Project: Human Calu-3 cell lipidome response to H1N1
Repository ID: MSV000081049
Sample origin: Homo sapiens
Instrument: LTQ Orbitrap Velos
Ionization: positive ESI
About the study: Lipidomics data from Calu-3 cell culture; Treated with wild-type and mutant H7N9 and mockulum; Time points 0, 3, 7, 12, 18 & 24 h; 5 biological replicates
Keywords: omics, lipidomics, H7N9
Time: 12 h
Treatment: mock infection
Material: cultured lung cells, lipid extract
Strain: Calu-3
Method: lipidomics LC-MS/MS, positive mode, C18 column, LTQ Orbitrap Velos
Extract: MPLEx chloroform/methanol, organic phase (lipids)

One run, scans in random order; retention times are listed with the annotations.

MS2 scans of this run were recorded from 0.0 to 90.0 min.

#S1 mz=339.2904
strong (>30%): 339.2904 [C21H39O3+ (precursor)]
medium (5-30%): 95.0858 [C7H11+] 97.1014 [C7H13+] 109.1014 [C8H13+] 111.1169 [C8H15+] 121.1013 [C9H13+] 123.1170 [C9H15+] 135.1169 [C10H15+] 149.1325 [C11H17+] 163.1482 [C12H19+] 247.2420 [C18H31+ (loss of C3H8O3)] 265.2526 [C18H33O+ (loss of C3H6O2)] 315.2389
weak (<5%): 93.0701 [C7H9+] 97.0649 [C6H9O+] 99.0805 [C6H11O+] 107.0856 [C8H11+] 111.0807 [C7H11O+] 125.0962 [C8H13O+] 125.1327 [C9H17+] 137.1327 [C10H17+] 139.1119 [C9H15O+] 151.1483 [C11H19+] 153.1275 [C10H17O+] 165.1637 [C12H21+] 167.1425 [C11H19O+] 177.1636 [C13H21+] 181.1592 [C12H21O+] 191.1789 [C14H23+] 256.2631 279.2151 297.2273 309.3223 316.2402 321.2764 333.2481
Result: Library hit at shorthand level: MG 18:1 | C21H40O4 | [M+H-H2O]+. tR 24.0 min.

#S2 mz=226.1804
strong (>30%): 173.1324 [C13H17+ (loss of 2 H2O + NH3)] 226.1797 [C13H24NO2+ (precursor)]
medium (5-30%): 95.0857 [C7H11+] 107.0857 [C8H11+] 131.0857 [C10H11+ (loss of C3H13NO2)] 149.1325 [C11H17+ (loss of C2H7NO2)] 163.1481 [C12H19+ (loss of CH5NO2)] 180.1746 [C12H22N+ (loss of CH2O2)] 191.1429 [C13H19O+ (loss of H2O + NH3)] 208.1693 [C13H22NO+ (loss of H2O)] 209.1534 [C13H21O2+ (loss of NH3)]
weak (<5%): 91.0543 93.0700 [C7H9+] 97.0649 [C6H9O+] 97.1015 99.0806 105.0699 109.0650 109.1012 [C8H13+] 111.0807 [C7H11O+] 114.0916 117.0698 121.1012 [C9H13+] 124.1121 125.0964 [C8H13O+] 126.0913 127.0750 128.1071 135.0807 135.1168 [C10H15+ (loss of C3H9NO2)] 142.1231 145.1008 147.1168 [C11H15+ (loss of C2H9NO2)] 167.1542 181.1586 [C12H21O+ (loss of CH3NO)] 198.1852 [C12H24NO+ (loss of CO)]
Result: Ion formula C13H24NO2+; adduct and structure open. (p = 1.00). tR 24.6 min.

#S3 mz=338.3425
strong (>30%): 303.3046 [C22H39+ (loss of H2O + NH3)] 321.3153 [C22H41O+ (loss of NH3)] 338.3419 [C22H44NO+ (precursor)]
medium (5-30%): 95.0857 [C7H11+] 97.0651 [C6H9O+] 97.1014 [C7H13+] 100.0759 [C5H10NO+] 109.1013 [C8H13+] 111.0806 [C7H11O+] 111.1169 [C8H15+] 114.0915 [C6H12NO+] 121.1013 [C9H13+] 123.1170 [C9H15+] 125.0962 [C8H13O+] 125.1324 [C9H17+] 128.1071 [C7H14NO+] 135.1169 [C10H15+] 139.1118 [C9H15O+] 142.1228 [C8H16NO+] 149.1326 [C11H17+] 153.1273 [C10H17O+] 156.1382 [C9H18NO+] 163.1482 [C12H19+] 170.1539 [C10H20NO+] 177.1638 [C13H21+] 184.1693 [C11H22NO+] 198.1849 [C12H24NO+] 226.2163 [C14H28NO+]
weak (<5%): 107.0857 [C8H11+] 137.1326 [C10H17+] 191.1791 205.1951 212.2007 [C13H26NO+] 240.2322 [C15H30NO+ (loss of C7H14)] 254.2477 [C16H32NO+ (loss of C6H12)] 268.2637 [C17H34NO+ (loss of C5H10)]
Result: Likely formula C22H43NO ([M+H]+, ion C22H44NO+). Likely class: Fatty Acyls. (p = 0.97). tR 34.2 min.

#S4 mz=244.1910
strong (>30%): 163.1483 [C12H19+ (loss of CH7NO3)] 181.1588 [C12H21O+ (loss of CH5NO2)] 227.1641 [C13H23O3+ (loss of NH3)]
medium (5-30%): 95.0858 [C7H11+] 97.1014 [C7H13+] 107.0857 [C8H11+] 111.0807 [C7H11O+] 111.1170 [C8H15+] 121.1013 [C9H13+] 125.0963 [C8H13O+] 198.1852 [C12H24NO+ (loss of CH2O2)] 244.1911 [C13H26NO3+ (precursor)]
weak (<5%): 93.0701 [C7H9+] 97.0651 [C6H9O+] 99.0807 109.1013 114.0915 123.1171 135.1169 139.1116 209.1530
Result: Ion formula C13H26NO3+; adduct and structure open. (p = 1.00). tR 25.8 min.

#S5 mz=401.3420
strong (>30%): 383.3308 [C27H43O+ (loss of H2O)] 401.3415 [C27H45O2+ (precursor)]
medium (5-30%): 95.0857 [C7H11+] 109.1014 [C8H13+] 159.1168 [C12H15+] 175.1118 [C12H15O+] 177.1273 [C12H17O+] 189.1273 [C13H17O+] 203.1431 [C14H19O+] 217.1586 [C15H21O+] 229.1586 [C16H21O+] 257.1901 [C18H25O+] 271.2056 [C19H27O+] 325.2889 [C24H37+ (loss of C3H8O2)] 329.2839 [C23H37O+ (loss of C4H8O)] 355.3358 [C26H43+ (loss of CH2O2)] 365.3203 [C27H41+ (loss of 2 H2O)]
weak (<5%): 111.1169 [C8H15+] 121.1013 123.1170 [C9H15+] 135.1169 [C10H15+] 145.1013 [C11H13+] 147.1168 [C11H15+] 149.0962 [C10H13O+] 149.1326 [C11H17+] 157.1010 199.1480 205.1949 [C15H25+] 207.2106 215.1428 [C15H19O+] 231.1743 239.1793 243.1743 [C17H23O+] 247.2421 [C18H31+] 253.1950 311.2946
Result: Ion formula C27H45O2+; adduct and structure open. Likely class: Steroids and steroid derivatives. (p = 1.00). tR 31.9 min.

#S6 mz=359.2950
strong (>30%): 95.0857 [C7H11+] 97.1013 [C7H13+] 105.0700 [C8H9+] 109.1013 [C8H13+] 123.1169 [C9H15+] 318.8562
medium (5-30%): 111.1169 [C8H15+] 121.0649 [C8H9O+] 137.1325 [C10H17+] 151.1481 [C11H19+] 221.2262 [C16H29+] 239.2366 [C16H31O+] 269.9661 328.8521
weak (<5%): 103.0541 125.1324 [C9H17+] 165.1640 [C12H21+] 227.9234 229.9237 267.9676 300.8444
Result: Ion formula C24H39O2+; adduct and structure open. (p = 0.99). tR 31.8 min.
Ranked candidates: 1-Phenyloctadecane-1,3-dione, CCCCCCCCCCCCCCCC(=O)CC(=O)c1ccccc1 as [M+H]+: 13% | [(2R)-2-hydroxy-2-phenylethyl] hexadecanoate, CCCCCCCCCCCCCCCC(=O)OCC(O)c1ccccc1 as [M+H-H2O]+: 4% | (4-ethenylphenyl) hexadecanoate, C=Cc1ccc(OC(=O)CCCCCCCCCCCCCCC)cc1 as [M+H]+: 3% | [(Z)-2-phenylethenyl] hexadecanoate, CCCCCCCCCCCCCCCC(=O)OC=Cc1ccccc1 as [M+H]+ (in silico): 3% | something else: 77%

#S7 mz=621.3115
strong (>30%): 509.1855 [C25H35O7P2+] 621.3102 [C33H51O7P2+ (precursor)]
medium (5-30%): 215.1429 [C15H19O+] 223.0517 [C11H12O3P+] 271.2056 [C19H27O+] 279.1146 [C15H20O3P+] 335.1772 [C19H28O3P+] 433.1541 [C19H31O7P2+] 453.1227 [C21H27O7P2+]
weak (<5%): 121.1013 147.1168 [C11H15+] 159.0804 [C11H11O+] 175.0153 189.1638 [C14H21+] 193.0413 197.1322 205.0414 213.1637 [C16H21+] 231.0782 231.1742 239.0468 241.0623 [C11H14O4P+] 241.1945 243.1744 [C17H23O+] 244.9972 [C5H11O7P2+] 281.1295 295.1095 [C15H20O4P+] 297.1247 [C15H22O4P+] 321.0291 [C11H15O7P2+] 377.0913 [C15H23O7P2+] 397.0598 [C17H19O7P2+] 565.2476 [C29H43O7P2+ (loss of C4H8)]
Result: Likely formula C33H50O7P2 ([M+H]+, ion C33H51O7P2+). Likely class: Benzene and substituted derivatives. (p = 0.96). tR 33.1 min.
Ranked candidates for C33H50O7P2 [M+H]+: CC(C)(C)c1ccc(OP2OCC3(CO2)COP(=O)(Oc2ccc(C(C)(C)C)cc2C(C)(C)C)OC3)c(C(C)(C)C)c1: 30% | CC(C)(C)c1ccc(OP2(=O)OCC3(CO2)COP(=O)(c2ccc(C(C)(C)C)cc2C(C)(C)C)OC3)c(C(C)(C)C)c1 (in silico): 4% | something else: 66%

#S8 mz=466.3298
strong (>30%): 294.3155 [C20H40N+] 312.3259 [C20H42NO+]
medium (5-30%): 392.2923 [C20H43NO4P+ (loss of C3H6O2)] 448.3181 [C23H47NO5P+ (loss of H2O)] 466.3285 [C23H49NO6P+ (precursor)]
weak (<5%): 155.0103
Result: Likely formula C23H48NO6P ([M+H]+, ion C23H49NO6P+). Likely class: Glycerophospholipids. (p = 0.98). tR 24.6 min.

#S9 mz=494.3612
strong (>30%): 322.3469 [C22H44N+] 340.3576 [C22H46NO+]
medium (5-30%): 420.3238 [C22H47NO4P+ (loss of C3H6O2)] 476.3497 [C25H51NO5P+ (loss of H2O)] 494.3602 [C25H53NO6P+ (precursor)]
weak (<5%): 155.0105 [C3H8O5P+]
Result: [M+H]+ of LPE O-20:1, C25H52NO6P. (p = 0.91). tR 30.5 min.

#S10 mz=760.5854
strong (>30%): 183.9804
medium (5-30%): 280.9871 505.2238 606.5463 [C38H72NO4+] 704.4276 742.4423 743.5878
weak (<5%): 282.0024 283.0285 431.0840 503.2059 504.3111 506.2032 547.5029 575.6696 617.4694 631.3311 675.5111 700.5055 702.1917 716.4316
Result: Ion formula C42H83NO8P+; adduct and structure open. Likely class: Glycerophospholipids. (p = 0.96). tR 28.8 min.
